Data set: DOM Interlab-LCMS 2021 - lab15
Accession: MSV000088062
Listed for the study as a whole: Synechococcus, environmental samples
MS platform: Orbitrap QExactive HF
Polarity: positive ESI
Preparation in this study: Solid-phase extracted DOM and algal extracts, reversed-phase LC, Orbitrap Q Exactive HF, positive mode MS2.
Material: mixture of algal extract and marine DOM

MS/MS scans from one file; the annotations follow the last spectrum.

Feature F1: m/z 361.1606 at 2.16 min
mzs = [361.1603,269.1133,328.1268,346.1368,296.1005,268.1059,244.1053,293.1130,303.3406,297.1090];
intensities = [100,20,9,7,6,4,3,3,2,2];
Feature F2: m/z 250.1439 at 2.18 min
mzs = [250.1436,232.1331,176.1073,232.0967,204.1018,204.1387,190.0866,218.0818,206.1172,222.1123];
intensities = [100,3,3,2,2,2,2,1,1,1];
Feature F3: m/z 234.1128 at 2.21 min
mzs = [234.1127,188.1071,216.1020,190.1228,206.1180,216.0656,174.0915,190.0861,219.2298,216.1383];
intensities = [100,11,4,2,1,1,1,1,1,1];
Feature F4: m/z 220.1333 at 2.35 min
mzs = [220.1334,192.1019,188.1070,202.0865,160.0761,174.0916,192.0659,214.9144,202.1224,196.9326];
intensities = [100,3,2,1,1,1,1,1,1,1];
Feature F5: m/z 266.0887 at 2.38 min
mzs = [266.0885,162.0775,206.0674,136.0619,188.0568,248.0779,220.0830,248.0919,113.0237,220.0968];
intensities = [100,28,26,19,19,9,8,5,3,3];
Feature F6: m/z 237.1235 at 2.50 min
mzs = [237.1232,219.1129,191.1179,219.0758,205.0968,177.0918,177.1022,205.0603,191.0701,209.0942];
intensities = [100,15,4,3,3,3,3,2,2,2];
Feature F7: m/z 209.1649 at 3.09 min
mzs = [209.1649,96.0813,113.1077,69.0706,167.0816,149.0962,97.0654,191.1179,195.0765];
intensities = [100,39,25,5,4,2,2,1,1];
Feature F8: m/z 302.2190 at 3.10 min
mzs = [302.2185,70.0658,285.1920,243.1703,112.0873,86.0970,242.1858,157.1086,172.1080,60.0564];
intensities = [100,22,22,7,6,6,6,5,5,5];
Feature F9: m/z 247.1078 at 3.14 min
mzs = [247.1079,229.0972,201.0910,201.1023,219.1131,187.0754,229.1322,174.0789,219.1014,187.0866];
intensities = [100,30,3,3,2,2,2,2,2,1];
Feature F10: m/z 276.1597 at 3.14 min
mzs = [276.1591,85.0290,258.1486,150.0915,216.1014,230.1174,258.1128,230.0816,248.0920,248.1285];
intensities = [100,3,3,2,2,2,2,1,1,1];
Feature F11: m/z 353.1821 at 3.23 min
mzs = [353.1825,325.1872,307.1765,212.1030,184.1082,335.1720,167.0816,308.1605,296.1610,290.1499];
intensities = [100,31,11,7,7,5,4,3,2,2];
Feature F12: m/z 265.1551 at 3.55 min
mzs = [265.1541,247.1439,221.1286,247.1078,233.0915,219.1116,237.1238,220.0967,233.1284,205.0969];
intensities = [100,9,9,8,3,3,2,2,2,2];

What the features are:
F1 (361.1606): Likely formula C15H24N2O8 ([M+H]+, ion C15H25N2O8+). Likely class: Carboxylic acids and derivatives.
Fragment ions: 361.1603 C15H25N2O8+ (precursor) | 328.1268 C14H20N2O7+• | 297.1090 C13H17N2O6+ (C2H8O2 lost) | 296.1005 C13H16N2O6+• | 293.1130 C14H17N2O5+ (CH8O3 lost) | 269.1133 C12H17N2O5+ (C3H8O3 lost) | 268.1059 C12H16N2O5+• | 244.1053 C10H16N2O5+•
F2 (250.1439): The ion is C14H20NO3+.
Fragment ions: 250.1436 C14H20NO3+ (precursor) | 232.1331 C14H18NO2+ (H2O lost) | 222.1123 C12H16NO3+ (C2H4 lost) | 206.1172 C12H16NO2+ (C2H4O lost) | 204.1387 C13H18NO+ (CH2O2 lost) | 204.1018 C12H14NO2+ (C2H6O lost) | 190.0866 C11H12NO2+ (C3H8O lost) | 176.1073 C11H14NO+ (C3H6O2 lost)
F3 (234.1128): The ion is C13H16NO3+.
Fragment ions: 234.1127 C13H16NO3+ (precursor) | 216.1020 C13H14NO2+ (H2O lost) | 206.1180 C12H16NO2+ (CO lost) | 190.1228 C12H16NO+ (CO2 lost) | 190.0861 C11H12NO2+ (C2H4O lost) | 188.1071 C12H14NO+ (CH2O2 lost) | 174.0915 C11H12NO+ (C2H4O2 lost)
F4 (220.1333): The ion is C13H18NO2+.
Fragment ions: 220.1334 C13H18NO2+ (precursor) | 202.1224 C13H16NO+ (H2O lost) | 192.1019 C11H14NO2+ (C2H4 lost) | 188.1070 C12H14NO+ (CH4O lost) | 174.0916 C11H12NO+ (C2H6O lost) | 160.0761 C10H10NO+ (C3H8O lost)
F5 (266.0887): Likely formula C10H11N5O4 ([M+H]+, ion C10H12N5O4+). Likely class: Carboxylic acids and derivatives.
Fragment ions: 266.0885 C10H12N5O4+ (precursor) | 248.0779 C10H10N5O3+ (H2O lost) | 220.0830 C9H10N5O2+ (CH2O2 lost) | 206.0674 C8H8N5O2+ (C2H4O2 lost) | 188.0568 C8H6N5O+ (C2H6O3 lost) | 162.0775 C7H8N5+ | 136.0619 C5H6N5+ | 113.0237 C5H5O3+
F6 (237.1235): The ion is C12H17N2O3+.
Fragment ions: 237.1232 C12H17N2O3+ (precursor) | 219.1129 C12H15N2O2+ (H2O lost) | 205.0968 C11H13N2O2+ (CH4O lost) | 191.1179 C11H15N2O+ (CH2O2 lost) | 191.0701 C11H11O3+ (CH6N2 lost) | 177.1022 C10H13N2O+ (C2H4O2 lost) | 177.0918 C11H13O2+ (CH4N2O lost)
F7 (209.1649): The ion is C12H21N2O+.
Fragment ions: 209.1649 C12H21N2O+ (precursor) | 149.0962 C10H13O+ (C2H8N2 lost) | 113.1077 C6H13N2+ (C6H8O lost) | 97.0654 C6H9O+ | 96.0813 C6H10N+ | 69.0706 C5H9+
F8 (302.2190): Likely formula C13H27N5O3 ([M+H]+, ion C13H28N5O3+). Likely class: Carboxylic acids and derivatives.
Fragment ions: 302.2185 C13H28N5O3+ (precursor) | 285.1920 C13H25N4O3+ (NH3 lost) | 243.1703 C12H23N2O3+ (CH5N3 lost) | 172.1080 C7H14N3O2+ | 157.1086 C6H13N4O+ | 112.0873 C5H10N3+ | 86.0970 C5H12N+ | 70.0658 C4H8N+
F9 (247.1078): The ion is C13H15N2O3+.
Fragment ions: 247.1079 C13H15N2O3+ (precursor) | 229.0972 C13H13N2O2+ (H2O lost) | 219.1131 C12H15N2O2+ (CO lost) | 201.1023 C12H13N2O+ (CH2O2 lost) | 187.0866 C11H11N2O+ (C2H4O2 lost) | 187.0754 C12H11O2+ (CH4N2O lost)
F10 (276.1597): The ion is C16H22NO3+.
Fragment ions: 276.1591 C16H22NO3+ (precursor) | 258.1486 C16H20NO2+ (H2O lost) | 248.1285 C14H18NO3+ (C2H4 lost) | 230.1174 C14H16NO2+ (C2H6O lost) | 150.0915 C9H12NO+ | 85.0290 C4H5O2+
F11 (353.1821): The ion is C16H25N4O5+.
Fragment ions: 353.1825 C16H25N4O5+ (precursor) | 335.1720 C16H23N4O4+ (H2O lost) | 325.1872 C15H25N4O4+ (CO lost) | 308.1605 C15H22N3O4+ (CH3NO lost) | 307.1765 C15H23N4O3+ (CH2O2 lost) | 296.1610 C14H22N3O4+ (C2H3NO lost) | 290.1499 C15H20N3O3+ (CH5NO2 lost) | 212.1030 C9H14N3O3+ | 184.1082 C8H14N3O2+ | 167.0816 C8H11N2O2+
F12 (265.1551): The ion is C14H21N2O3+.
Fragment ions: 265.1541 C14H21N2O3+ (precursor) | 247.1439 C14H19N2O2+ (H2O lost) | 237.1238 C12H17N2O3+ (C2H4 lost) | 233.1284 C13H17N2O2+ (CH4O lost) | 221.1286 C12H17N2O2+ (C2H4O lost) | 220.0967 C12H14NO3+ (C2H7N lost) | 205.0969 C11H13N2O2+ (C3H8O lost)
